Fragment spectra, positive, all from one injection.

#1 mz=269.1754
{"ms2": [[251.202,30],[233.190,15],[233.154,26,"C15H21O2+ (loss of 2 H2O)"],[223.170,24,"C14H23O2+ (loss of CH2O2)"],[209.118,100],[205.160,28,"C14H21O+ (loss of CH2O2 + H2O)"],[193.123,16,"C12H17O2+ (loss of C3H8O2)"],[187.149,18,"C14H19+ (loss of CH6O4)"],[177.165,17],[165.128,34,"C11H17O+ (loss of C4H8O3)"],[159.117,14,"C12H15+ (loss of C3H10O4)"],[153.092,14,"C9H13O2+ (loss of C6H12O2)"],[151.112,18,"C10H15O+ (loss of C5H10O3)"],[149.133,38,"C11H17+ (loss of C4H8O4)"],[147.117,17,"C11H15+ (loss of C4H10O4)"],[145.102,18,"C11H13+ (loss of C4H12O4)"],[135.117,31,"C10H15+ (loss of C5H10O4)"],[133.102,26,"C10H13+ (loss of C5H12O4)"],[123.118,24,"C9H15+ (loss of C6H10O4)"],[123.081,28,"C8H11O+ (loss of C7H14O3)"],[121.102,43,"C9H13+ (loss of C6H12O4)"],[119.086,21,"C9H11+ (loss of C6H14O4)"],[113.061,14],[111.081,26,"C7H11O+ (loss of C8H14O3)"],[109.102,56,"C8H13+ (loss of C7H12O4)"],[109.065,16,"C7H9O+ (loss of C8H16O3)"],[107.086,36,"C8H11+ (loss of C7H14O4)"],[97.102,15,"C7H13+ (loss of C8H12O4)"],[97.066,25,"C6H9O+ (loss of C9H16O3)"],[95.086,79,"C7H11+ (loss of C8H14O4)"],[95.050,22,"C6H7O+ (loss of C9H18O3)"],[93.071,27,"C7H9+ (loss of C8H16O4)"],[83.086,32,"C6H11+ (loss of C9H14O4)"],[81.071,63,"C6H9+ (loss of C9H16O4)"],[69.071,30,"C5H9+"],[67.055,30,"C5H7+"]]}
Annotation: Level 3: related to the [M+H-H2O]+ ion of Dihydroartemisinin, CC1CCC2C(C)C(O)OC3OC4(C)CCC1C32OO4, with +H2 (+2.0157 Da). That gives C15H25O4+. The formula is firmer than the structure. RT 16.3 min.

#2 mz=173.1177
{"ms2": [[173.118,10,"C9H17O3+ precursor"],[155.107,9,"C9H15O2+ (loss of H2O)"],[155.071,6],[145.102,4],[137.097,7,"C9H13O+ (loss of 2 H2O)"],[137.060,2],[131.086,4],[127.113,5,"C8H15O+ (loss of CH2O2)"],[127.076,6,"C7H11O2+ (loss of C2H6O)"],[119.086,7,"C9H11+ (loss of 3 H2O)"],[115.077,2,"C6H11O2+ (loss of C3H6O)"],[113.097,2,"C7H13O+ (loss of C2H4O2)"],[113.060,9,"C6H9O2+ (loss of C3H8O)"],[111.081,5,"C7H11O+ (loss of C2H6O2)"],[111.045,5],[110.106,4],[109.102,100,"C8H13+ (loss of CH2O2 + H2O)"],[109.066,2,"C7H9O+ (loss of C2H8O2)"],[99.081,5,"C6H11O+ (loss of C3H6O2)"],[99.045,4,"C5H7O2+ (loss of C4H10O)"],[97.065,8,"C6H9O+ (loss of C3H8O2)"],[95.086,19,"C7H11+ (loss of C2H6O3)"],[93.071,6,"C7H9+ (loss of C2H8O3)"],[91.055,4,"C7H7+ (loss of C2H10O3)"],[85.066,9,"C5H9O+ (loss of C4H8O2)"],[83.086,8,"C6H11+ (loss of C3H6O3)"],[81.071,14,"C6H9+ (loss of C3H8O3)"],[79.055,2,"C6H7+ (loss of C3H10O3)"],[71.087,5],[71.050,8,"C4H7O+ (loss of C5H10O2)"],[69.071,4,"C5H9+ (loss of C4H8O3)"],[67.055,63,"C5H7+ (loss of C4H10O3)"],[59.050,6,"C3H7O+ (loss of C6H10O2)"],[57.071,5,"C4H9+ (loss of C5H8O3)"],[57.035,4,"C3H5O+ (loss of C6H12O2)"],[55.055,5,"C4H7+ (loss of C5H10O3)"]]}
Annotation: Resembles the [M+H]+ spectrum of FA 9:2 (m/z 155.1067); the precursor differs by +H2O. That gives C9H17O3+. Likely change: water added: a hydrated form, or a less dehydrated ion of the same compound. The formula is firmer than the structure. RT 16.4 min.

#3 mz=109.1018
{"ms2": [[109.102,87,"C8H13+ precursor"],[107.086,3],[97.010,1],[94.042,2],[91.055,1],[89.003,2],[88.005,3],[87.005,5],[82.074,7],[82.066,2],[81.071,48,"C6H9+ (loss of C2H4)"],[81.034,69],[79.055,21,"C6H7+ (loss of C2H6)"],[78.000,2],[69.071,2],[67.055,100,"C5H7+ (loss of C3H6)"],[65.039,3],[63.038,1],[57.945,1],[55.055,5,"C4H7+ (loss of C4H6)"],[53.040,6,"C4H5+ (loss of C4H8)"],[52.980,1]]}
Annotation: The ion is C8H13+. RT 16.4 min.

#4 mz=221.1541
{"ms2": [[221.154,100,"C14H21O2+ precursor"],[203.180,12],[203.144,54,"C14H19O+ (loss of H2O)"],[193.160,71,"C13H21O+ (loss of CO)"],[185.133,24,"C14H17+ (loss of 2 H2O)"],[179.108,17,"C11H15O2+ (loss of C3H6)"],[175.149,66,"C13H19+ (loss of CH2O2)"],[165.092,70,"C10H13O2+ (loss of C4H8)"],[163.112,23,"C11H15O+ (loss of C3H6O)"],[161.133,49,"C12H17+ (loss of C2H4O2)"],[161.096,35,"C11H13O+ (loss of C3H8O)"],[159.117,13,"C12H15+ (loss of C2H6O2)"],[153.091,24,"C9H13O2+ (loss of C5H8)"],[151.076,13,"C9H11O2+ (loss of C5H10)"],[147.118,20,"C11H15+ (loss of C3H6O2)"],[147.081,17,"C10H11O+ (loss of C4H10O)"],[137.097,46,"C9H13O+ (loss of C5H8O)"],[137.060,11,"C8H9O2+ (loss of C6H12)"],[135.117,11,"C10H15+ (loss of C4H6O2)"],[135.081,13,"C9H11O+ (loss of C5H10O)"],[133.102,30,"C10H13+ (loss of C4H8O2)"],[123.081,41,"C8H11O+ (loss of C6H10O)"],[121.102,31,"C9H13+ (loss of C5H8O2)"],[121.066,20,"C8H9O+ (loss of C6H12O)"],[119.086,37,"C9H11+ (loss of C5H10O2)"],[111.081,47,"C7H11O+ (loss of C7H10O)"],[109.102,38,"C8H13+ (loss of C6H8O2)"],[109.065,12,"C7H9O+ (loss of C7H12O)"],[107.086,28,"C8H11+ (loss of C6H10O2)"],[105.071,25,"C8H9+ (loss of C6H12O2)"],[95.086,25,"C7H11+ (loss of C7H10O2)"],[93.071,19,"C7H9+ (loss of C7H12O2)"],[83.086,17,"C6H11+ (loss of C8H10O2)"],[81.071,23,"C6H9+ (loss of C8H12O2)"],[69.071,14,"C5H9+ (loss of C9H12O2)"],[57.071,80,"C4H9+ (loss of C10H12O2)"]]}
Annotation: The ion is C14H21O2+. RT 16.4 min.

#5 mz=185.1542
{"ms2": [[185.154,16,"C11H21O2+ precursor"],[167.144,23,"C11H19O+ (loss of H2O)"],[167.107,28],[149.133,37,"C11H17+ (loss of 2 H2O)"],[149.097,20],[139.112,28,"C9H15O+ (loss of C2H6O)"],[139.076,11],[127.112,100,"C8H15O+ (loss of C3H6O)"],[125.097,19,"C8H13O+ (loss of C3H8O)"],[125.060,18],[123.117,35,"C9H15+ (loss of C2H6O2)"],[121.102,45,"C9H13+ (loss of C2H8O2)"],[117.980,57],[116.973,16],[114.957,18],[113.061,10,"C6H9O2+ (loss of C5H12)"],[111.081,16,"C7H11O+ (loss of C4H10O)"],[109.102,37,"C8H13+ (loss of C3H8O2)"],[109.065,16],[107.086,53,"C8H11+ (loss of C3H10O2)"],[99.082,10,"C6H11O+ (loss of C5H10O)"],[97.102,22,"C7H13+ (loss of C4H8O2)"],[97.066,26,"C6H9O+ (loss of C5H12O)"],[95.086,20,"C7H11+ (loss of C4H10O2)"],[93.071,35,"C7H9+ (loss of C4H12O2)"],[85.066,14,"C5H9O+ (loss of C6H12O)"],[83.086,47,"C6H11+ (loss of C5H10O2)"],[83.050,10,"C5H7O+ (loss of C6H14O)"],[81.071,35,"C6H9+ (loss of C5H12O2)"],[79.055,12,"C6H7+ (loss of C5H14O2)"],[71.086,16,"C5H11+ (loss of C6H10O2)"],[71.050,35,"C4H7O+ (loss of C7H14O)"],[69.071,62,"C5H9+ (loss of C6H12O2)"],[67.055,19,"C5H7+ (loss of C6H14O2)"],[57.071,18,"C4H9+ (loss of C7H12O2)"],[55.055,20,"C4H7+ (loss of C7H14O2)"]]}
Annotation: Ion C11H21O2+, likely [M+H]+ of C11H20O2; structure open. RT 16.4 min.

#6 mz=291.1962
{"ms2": [[291.197,99,"C18H27O3+ precursor"],[273.186,100,"C18H25O2+ (loss of H2O)"],[255.175,26,"C18H23O+ (loss of 2 H2O)"],[245.191,22,"C17H25O+ (loss of CH2O2)"],[217.160,34],[199.149,20],[193.123,19],[171.117,20,"C13H15+ (loss of C5H12O3)"],[161.097,30,"C11H13O+ (loss of C7H14O2)"],[159.118,24,"C12H15+ (loss of C6H12O3)"],[157.101,28,"C12H13+ (loss of C6H14O3)"],[149.097,28,"C10H13O+ (loss of C8H14O2)"],[147.117,23,"C11H15+ (loss of C7H12O3)"],[147.081,29,"C10H11O+ (loss of C8H16O2)"],[145.101,47,"C11H13+ (loss of C7H14O3)"],[137.097,18,"C9H13O+ (loss of C9H14O2)"],[135.081,64,"C9H11O+ (loss of C9H16O2)"],[133.102,33,"C10H13+ (loss of C8H14O3)"],[131.086,37,"C10H11+ (loss of C8H16O3)"],[123.081,28,"C8H11O+ (loss of C10H16O2)"],[121.102,25,"C9H13+ (loss of C9H14O3)"],[119.086,32,"C9H11+ (loss of C9H16O3)"],[117.070,22,"C9H9+ (loss of C9H18O3)"],[109.102,23,"C8H13+ (loss of C10H14O3)"],[109.065,50,"C7H9O+ (loss of C11H18O2)"],[107.086,38,"C8H11+ (loss of C10H16O3)"],[105.070,27,"C8H9+ (loss of C10H18O3)"],[95.086,50,"C7H11+ (loss of C11H16O3)"],[93.071,26,"C7H9+ (loss of C11H18O3)"],[91.055,19,"C7H7+"],[83.086,23,"C6H11+"],[81.071,54,"C6H9+"],[79.055,23,"C6H7+"],[69.071,23,"C5H9+"],[67.055,29,"C5H7+"],[57.035,23]]}
Annotation: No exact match. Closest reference: FA 18:2;O3 ([M+H-2H2O]+ 293.2111), shifted by -2.0157 (-H2). That gives C18H27O3+. The link is tentative. RT 16.4 min.

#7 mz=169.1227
{"ms2": [[169.123,63,"C10H17O2+ precursor"],[151.148,6],[151.112,36,"C10H15O+ (loss of H2O)"],[151.076,7],[151.040,7],[133.102,23,"C10H13+ (loss of 2 H2O)"],[127.076,11,"C7H11O2+ (loss of C3H6)"],[127.039,9],[125.060,6,"C7H9O2+ (loss of C3H8)"],[123.117,71,"C9H15+ (loss of CH2O2)"],[123.081,41,"C8H11O+ (loss of C2H6O)"],[113.060,13,"C6H9O2+ (loss of C4H8)"],[111.081,11,"C7H11O+ (loss of C3H6O)"],[111.045,23,"C6H7O2+ (loss of C4H10)"],[109.102,52,"C8H13+ (loss of C2H4O2)"],[109.065,90,"C7H9O+ (loss of C3H8O)"],[107.086,100,"C8H11+ (loss of C2H6O2)"],[105.071,9,"C8H9+ (loss of C2H8O2)"],[99.081,15,"C6H11O+ (loss of C4H6O)"],[97.066,4,"C6H9O+ (loss of C4H8O)"],[95.086,33,"C7H11+ (loss of C3H6O2)"],[95.050,8,"C6H7O+ (loss of C4H10O)"],[93.071,37,"C7H9+ (loss of C3H8O2)"],[91.055,8,"C7H7+ (loss of C3H10O2)"],[85.066,9,"C5H9O+ (loss of C5H8O)"],[85.029,25,"C4H5O2+ (loss of C6H12)"],[83.086,7,"C6H11+ (loss of C4H6O2)"],[81.071,62,"C6H9+ (loss of C4H8O2)"],[79.055,8,"C6H7+ (loss of C4H10O2)"],[71.086,13,"C5H11+ (loss of C5H6O2)"],[71.050,11,"C4H7O+ (loss of C6H10O)"],[69.071,12,"C5H9+ (loss of C5H8O2)"],[67.055,13,"C5H7+ (loss of C5H10O2)"],[57.071,10,"C4H9+ (loss of C6H8O2)"],[57.034,4,"C3H5O+ (loss of C7H12O)"],[55.055,5,"C4H7+ (loss of C6H10O2)"]]}
Annotation: The ion is C10H17O2+. RT 16.4 min.

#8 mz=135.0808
{"ms2": [[135.081,38,"C9H11O+ precursor"],[119.086,2],[119.061,1],[117.092,1],[117.070,2],[109.065,1],[108.053,1],[107.086,37,"C8H11+ (loss of CO)"],[107.050,100,"C7H7O+ (loss of C2H4)"],[105.070,4],[105.045,10],[95.050,34,"C6H7O+ (loss of C3H4)"],[93.071,12,"C7H9+ (loss of C2H2O)"],[91.055,8,"C7H7+ (loss of C2H4O)"],[89.060,13],[81.071,4],[79.055,20,"C6H7+ (loss of C3H4O)"],[77.039,6,"C6H5+ (loss of C3H6O)"],[73.066,68],[73.029,8],[69.071,1],[67.055,1],[59.050,13,"C3H7O+ (loss of C6H4)"],[57.034,1],[55.055,1],[53.040,5,"C4H5+ (loss of C5H6O)"]]}
Annotation: The ion is C9H11O+. RT 16.4 min.

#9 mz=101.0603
{"ms2": [[101.060,31,"C5H9O2+ precursor"],[84.053,1],[83.086,1],[83.050,100,"C5H7O+ (loss of H2O)"],[73.066,2,"C4H9O+ (loss of CO)"],[60.045,3],[59.050,26,"C3H7O+ (loss of C2H2O)"],[57.071,1,"C4H9+ (loss of CO2)"],[55.055,88,"C4H7+ (loss of CH2O2)"],[55.019,2,"C3H3O+ (loss of C2H6O)"],[53.040,2,"C4H5+ (loss of CH4O2)"]]}
Annotation: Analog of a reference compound (Cc1cc(O)c(C)o1); mass difference -12.0000, -C. Formula C5H8O2, [M+H]+. The link is tentative. RT 16.4 min.

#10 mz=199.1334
{"ms2": [[181.159,6],[181.123,48,"C11H17O2+ (loss of H2O)"],[163.149,19],[163.112,34,"C11H15O+ (loss of 2 H2O)"],[153.128,11,"C10H17O+ (loss of CH2O2)"],[145.102,21,"C11H13+ (loss of 3 H2O)"],[140.047,9],[139.112,5,"C9H15O+ (loss of C2H4O2)"],[139.076,6,"C8H11O2+ (loss of C3H8O)"],[135.117,30,"C10H15+ (loss of CH2O2 + H2O)"],[135.081,15,"C9H11O+ (loss of C2H8O2)"],[125.097,7,"C8H13O+ (loss of C3H6O2)"],[125.060,23,"C7H9O2+ (loss of C4H10O)"],[123.117,5,"C9H15+ (loss of C2H4O3)"],[123.081,13,"C8H11O+ (loss of C3H8O2)"],[121.102,18,"C9H13+ (loss of C2H6O3)"],[111.118,33,"C8H15+ (loss of C3H4O3)"],[111.082,8,"C7H11O+ (loss of C4H8O2)"],[111.045,100,"C6H7O2+ (loss of C5H12O)"],[109.102,7,"C8H13+ (loss of C3H6O3)"],[107.086,29,"C8H11+ (loss of C3H8O3)"],[97.102,14,"C7H13+ (loss of C4H6O3)"],[97.066,10,"C6H9O+ (loss of C5H10O2)"],[95.086,23,"C7H11+ (loss of C4H8O3)"],[93.071,15,"C7H9+ (loss of C4H10O3)"],[85.066,10,"C5H9O+ (loss of C6H10O2)"],[83.086,20,"C6H11+ (loss of C5H8O3)"],[83.050,6,"C5H7O+ (loss of C6H12O2)"],[81.071,18,"C6H9+ (loss of C5H10O3)"],[79.055,4,"C6H7+ (loss of C5H12O3)"],[71.087,5,"C5H11+ (loss of C6H8O3)"],[71.050,5,"C4H7O+ (loss of C7H12O2)"],[69.071,54,"C5H9+ (loss of C6H10O3)"],[67.055,6,"C5H7+ (loss of C6H12O3)"],[57.071,18,"C4H9+ (loss of C7H10O3)"],[55.055,14,"C4H7+ (loss of C7H12O3)"]]}
Annotation: Ion C11H19O3+, likely [M+H]+ of C11H18O3; structure open. RT 16.3 min.

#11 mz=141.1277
{"ms2": [[141.128,8,"C9H17O+ precursor"],[123.117,38,"C9H15+ (loss of H2O)"],[123.081,31],[123.045,6],[123.008,3],[113.964,2],[113.097,3],[113.060,3],[112.040,1],[99.081,21,"C6H11O+ (loss of C3H6)"],[99.056,6],[99.045,15],[97.066,16,"C6H9O+ (loss of C3H8)"],[97.029,1],[96.090,2],[95.086,100,"C7H11+ (loss of C2H6O)"],[95.050,20],[93.071,3],[85.066,6,"C5H9O+ (loss of C4H8)"],[85.029,14],[83.086,28,"C6H11+ (loss of C3H6O)"],[83.050,11,"C5H7O+ (loss of C4H10)"],[81.071,65,"C6H9+ (loss of C3H8O)"],[81.034,10],[79.055,12,"C6H7+ (loss of C3H10O)"],[72.045,3],[71.086,9,"C5H11+ (loss of C4H6O)"],[71.050,19,"C4H7O+ (loss of C5H10)"],[71.014,1],[69.071,3],[69.034,2],[67.055,40,"C5H7+ (loss of C4H10O)"],[59.050,2],[57.071,17,"C4H9+ (loss of C5H8O)"],[57.035,20,"C3H5O+ (loss of C6H12)"],[55.055,16,"C4H7+ (loss of C5H10O)"]]}
Annotation: The ion is C9H17O+. RT 16.4 min.

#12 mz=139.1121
{"ms2": [[139.112,100,"C9H15O+ precursor"],[122.048,3],[121.102,50,"C9H13+ (loss of H2O)"],[121.065,46],[121.040,19],[121.029,32],[116.972,4],[111.081,12,"C7H11O+ (loss of C2H4)"],[111.045,19],[105.046,8],[103.055,8],[98.985,2],[97.102,9,"C7H13+ (loss of C2H2O)"],[97.066,49,"C6H9O+ (loss of C3H6)"],[97.029,3],[95.086,26,"C7H11+ (loss of C2H4O)"],[95.050,85,"C6H7O+ (loss of C3H8)"],[93.071,90,"C7H9+ (loss of C2H6O)"],[91.055,22,"C7H7+ (loss of C2H8O)"],[84.961,4],[83.086,27,"C6H11+ (loss of C3H4O)"],[83.050,42,"C5H7O+ (loss of C4H8)"],[81.071,22,"C6H9+ (loss of C3H6O)"],[81.034,7,"C5H5O+ (loss of C4H10)"],[79.055,22,"C6H7+ (loss of C3H8O)"],[77.039,3],[71.050,2],[69.071,60,"C5H9+ (loss of C4H6O)"],[69.035,13,"C4H5O+ (loss of C5H10)"],[67.055,14,"C5H7+ (loss of C4H8O)"],[65.040,3],[57.071,4,"C4H9+ (loss of C5H6O)"],[57.034,3],[55.055,22,"C4H7+ (loss of C5H8O)"],[55.019,5,"C3H3O+ (loss of C6H12)"],[53.040,4,"C4H5+ (loss of C5H10O)"]]}
Annotation: The ion is C9H15O+. RT 16.4 min.

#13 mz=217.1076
{"ms2": [[217.108,60,"C10H17O5+ precursor"],[199.149,1],[199.113,1],[199.097,10,"C10H15O4+ (loss of H2O)"],[173.082,100,"C8H13O4+ (loss of C2H4O)"],[157.102,3],[155.071,88,"C8H11O3+ (loss of C2H6O2)"],[139.112,1],[135.117,2],[129.055,11,"C6H9O3+ (loss of C4H8O2)"],[127.076,3],[123.025,2],[119.086,3],[111.118,19,"C8H15+ (loss of C2H2O5)"],[111.081,2],[111.045,66,"C6H7O2+ (loss of C4H10O3)"],[109.102,1],[107.086,5,"C8H11+ (loss of C2H6O5)"],[101.060,13,"C5H9O2+ (loss of C5H8O3)"],[97.102,3],[97.066,3],[95.086,3],[93.070,2],[89.061,18,"C4H9O2+ (loss of C6H8O3)"],[85.065,3],[83.086,6,"C6H11+ (loss of C4H6O5)"],[83.050,12,"C5H7O+ (loss of C5H10O4)"],[81.071,4,"C6H9+ (loss of C4H8O5)"],[73.066,1],[71.086,4,"C5H11+ (loss of C5H6O5)"],[71.050,2],[69.071,23,"C5H9+ (loss of C5H8O5)"],[60.045,1],[59.050,2],[57.071,4],[55.055,7,"C4H7+ (loss of C6H10O5)"]]}
Annotation: Best ion formula, uncertain: C10H17O5+. RT 16.4 min.

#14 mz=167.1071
{"ms2": [[167.107,84,"C10H15O2+ precursor"],[151.025,5],[149.133,41],[149.097,42,"C10H13O+ (loss of H2O)"],[149.060,17],[149.045,38],[149.025,18],[139.112,14,"C9H15O+ (loss of CO)"],[139.076,14,"C8H11O2+ (loss of C2H4)"],[131.086,10,"C10H11+ (loss of 2 H2O)"],[125.097,15,"C8H13O+ (loss of C2H2O)"],[125.060,5,"C7H9O2+ (loss of C3H6)"],[123.117,18,"C9H15+ (loss of CO2)"],[123.081,15,"C8H11O+ (loss of C2H4O)"],[121.102,72,"C9H13+ (loss of CH2O2)"],[121.065,35,"C8H9O+ (loss of C2H6O)"],[111.081,11,"C7H11O+ (loss of C3H4O)"],[109.102,14,"C8H13+ (loss of C2H2O2)"],[109.065,28,"C7H9O+ (loss of C3H6O)"],[107.086,100,"C8H11+ (loss of C2H4O2)"],[107.050,12,"C7H7O+ (loss of C3H8O)"],[105.071,10,"C8H9+ (loss of C2H6O2)"],[105.034,12,"C7H5O+ (loss of C3H10O)"],[97.066,14,"C6H9O+ (loss of C4H6O)"],[95.086,15,"C7H11+ (loss of C3H4O2)"],[95.050,7,"C6H7O+ (loss of C4H8O)"],[93.071,44,"C7H9+ (loss of C3H6O2)"],[85.066,8,"C5H9O+ (loss of C5H6O)"],[84.961,23],[83.086,16,"C6H11+ (loss of C4H4O2)"],[81.071,23,"C6H9+ (loss of C4H6O2)"],[79.055,25,"C6H7+ (loss of C4H8O2)"],[71.050,9,"C4H7O+ (loss of C6H8O)"],[69.071,19,"C5H9+ (loss of C5H6O2)"],[67.055,8,"C5H7+ (loss of C5H8O2)"],[55.055,8,"C4H7+ (loss of C6H8O2)"]]}
Annotation: The ion is C10H15O2+. RT 16.3 min.

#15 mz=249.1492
{"ms2": [[249.149,16,"C15H21O3+ precursor"],[231.175,6],[231.139,16,"C15H19O2+ (loss of H2O)"],[203.144,17,"C14H19O+ (loss of CH2O2)"],[189.164,14],[185.133,9,"C14H17+ (loss of CH2O2 + H2O)"],[175.149,21,"C13H19+ (loss of C2H2O3)"],[175.113,7,"C12H15O+ (loss of C3H6O2)"],[175.076,9,"C11H11O2+ (loss of C4H10O)"],[165.092,6,"C10H13O2+ (loss of C5H8O)"],[161.097,28,"C11H13O+ (loss of C4H8O2)"],[147.117,12,"C11H15+ (loss of C4H6O3)"],[147.081,6,"C10H11O+ (loss of C5H10O2)"],[137.060,16,"C8H9O2+ (loss of C7H12O)"],[135.117,13,"C10H15+ (loss of C5H6O3)"],[135.081,9,"C9H11O+ (loss of C6H10O2)"],[133.102,16,"C10H13+ (loss of C5H8O3)"],[131.086,6,"C10H11+ (loss of C5H10O3)"],[123.081,6,"C8H11O+ (loss of C7H10O2)"],[121.102,30,"C9H13+ (loss of C6H8O3)"],[121.065,25,"C8H9O+ (loss of C7H12O2)"],[119.086,19,"C9H11+ (loss of C6H10O3)"],[109.102,12,"C8H13+ (loss of C7H8O3)"],[109.065,9,"C7H9O+ (loss of C8H12O2)"],[107.086,21,"C8H11+ (loss of C7H10O3)"],[105.071,11,"C8H9+ (loss of C7H12O3)"],[95.086,20,"C7H11+ (loss of C8H10O3)"],[93.071,50,"C7H9+ (loss of C8H12O3)"],[91.055,9,"C7H7+ (loss of C8H14O3)"],[81.071,15,"C6H9+ (loss of C9H12O3)"],[79.055,7,"C6H7+ (loss of C9H14O3)"],[71.086,6,"C5H11+ (loss of C10H10O3)"],[69.071,7,"C5H9+ (loss of C10H12O3)"],[67.055,6,"C5H7+ (loss of C10H14O3)"],[59.050,100,"C3H7O+ (loss of C12H14O2)"],[57.071,19,"C4H9+ (loss of C11H12O3)"]]}
Annotation: Ion C15H21O3+, likely [M+H]+ of C15H20O3; structure open. RT 16.4 min.

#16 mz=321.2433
{"ms2": [[303.233,15,"C20H31O2+ (loss of H2O)"],[303.161,29],[285.150,39],[275.166,20],[257.155,16],[227.023,19],[205.087,72],[191.071,18],[167.071,100,"C9H11O3+ (loss of C11H22)"],[165.092,43,"C10H13O2+ (loss of C10H20O)"],[165.055,48,"C9H9O3+ (loss of C11H24)"],[163.113,12,"C11H15O+ (loss of C9H18O2)"],[159.118,13,"C12H15+ (loss of C8H18O3)"],[151.076,13,"C9H11O2+ (loss of C11H22O)"],[149.096,13,"C10H13O+ (loss of C10H20O2)"],[137.097,26,"C9H13O+ (loss of C11H20O2)"],[135.117,18,"C10H15+ (loss of C10H18O3)"],[133.102,15,"C10H13+ (loss of C10H20O3)"],[125.097,18,"C8H13O+ (loss of C12H20O2)"],[123.118,34,"C9H15+ (loss of C11H18O3)"],[123.081,14,"C8H11O+ (loss of C12H22O2)"],[121.102,27,"C9H13+"],[121.065,15,"C8H9O+"],[119.086,16,"C9H11+"],[111.081,14,"C7H11O+"],[109.102,61,"C8H13+"],[109.066,69,"C7H9O+"],[107.086,27,"C8H11+"],[97.102,18,"C7H13+"],[97.066,13,"C6H9O+"],[95.086,39,"C7H11+"],[95.050,59,"C6H7O+"],[93.071,25,"C7H9+"],[81.071,26,"C6H9+"],[69.071,17,"C5H9+"],[67.055,12,"C5H7+"]]}
Annotation: The ion is C20H33O3+. RT 16.4 min.

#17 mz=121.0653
{"ms2": [[121.066,97,"C8H9O+ precursor"],[116.077,2],[107.995,2],[106.065,2],[105.071,18],[105.045,14],[103.055,10,"C8H7+ (loss of H2O)"],[95.050,30,"C6H7O+ (loss of C2H2)"],[93.071,100,"C7H9+ (loss of CO)"],[91.055,31,"C7H7+ (loss of CH2O)"],[89.003,2],[84.961,15],[79.055,16,"C6H7+ (loss of C2H2O)"],[77.039,4,"C6H5+ (loss of C2H4O)"],[67.055,3],[59.050,7],[53.040,4,"C4H5+ (loss of C4H4O)"]]}
Annotation: The ion is C8H9O+. RT 16.4 min.

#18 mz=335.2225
{"ms2": [[317.216,7],[299.202,10,"C20H27O2+ (loss of 2 H2O)"],[289.217,3],[271.207,3],[241.050,4],[221.154,24,"C14H21O2+ (loss of C6H10O2)"],[203.144,8,"C14H19O+ (loss of C6H12O3)"],[202.051,4],[185.133,3],[175.149,4],[173.134,4],[165.092,10,"C10H13O2+ (loss of C10H18O2)"],[161.096,5,"C11H13O+ (loss of C9H18O3)"],[159.117,5,"C12H15+ (loss of C8H16O4)"],[157.102,3],[151.112,4,"C10H15O+ (loss of C10H16O3)"],[149.024,5,"C8H5O3+ (loss of C12H26O)"],[147.118,5,"C11H15+ (loss of C9H16O4)"],[145.102,4,"C11H13+ (loss of C9H18O4)"],[137.097,7,"C9H13O+ (loss of C11H18O3)"],[135.117,5,"C10H15+"],[133.102,6,"C10H13+"],[123.081,8,"C8H11O+"],[121.102,6,"C9H13+"],[121.029,7,"C7H5O2+"],[119.086,6,"C9H11+"],[109.102,7,"C8H13+"],[109.065,100,"C7H9O+"],[107.086,6,"C8H11+"],[105.070,4],[98.985,3],[97.066,4],[95.086,9,"C7H11+"],[95.050,15,"C6H7O+"],[93.071,6,"C7H9+"],[81.071,10,"C6H9+"]]}
Annotation: Ion C20H31O4+, likely [M+H]+ of C20H30O4; structure open. RT 16.4 min.

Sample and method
Sample origin: Mus musculus
Acquired on: Q-Exactive
Study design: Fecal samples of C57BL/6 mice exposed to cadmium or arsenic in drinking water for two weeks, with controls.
Time: 2 weeks exposure
Strain: C57BL/6
Method: nanoLC Q-Exactive positive DDA
Material: feces
Medium: drinking water
Dataset: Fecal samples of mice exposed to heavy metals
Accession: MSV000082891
